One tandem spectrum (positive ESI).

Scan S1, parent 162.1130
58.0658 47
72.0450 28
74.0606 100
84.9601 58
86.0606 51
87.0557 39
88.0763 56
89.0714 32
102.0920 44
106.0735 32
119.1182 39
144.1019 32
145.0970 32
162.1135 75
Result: The ion is C7H16NO3+. RT = 0.5 min.
Peak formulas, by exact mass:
162.1135: precursor
144.1019: C7H14NO2+ loss of H2O
102.0920: C5H12NO+ loss of C2H4O2
88.0763: C4H10NO+ loss of C3H6O2
86.0606: C4H8NO+ loss of C3H8O2
74.0606: C3H8NO+ loss of C4H8O2
72.0450: C3H6NO+ loss of C4H10O2
58.0658: C3H8N+

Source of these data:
Acquired on: Q Exactive Plus
Study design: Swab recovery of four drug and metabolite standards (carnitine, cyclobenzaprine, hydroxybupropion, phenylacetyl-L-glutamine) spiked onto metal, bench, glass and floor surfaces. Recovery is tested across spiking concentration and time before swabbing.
Run type: standard
Material: cyclobenzaprine
Dose: 0.01 uM
Data set: Swabbing Project Massive Documents data
Tags: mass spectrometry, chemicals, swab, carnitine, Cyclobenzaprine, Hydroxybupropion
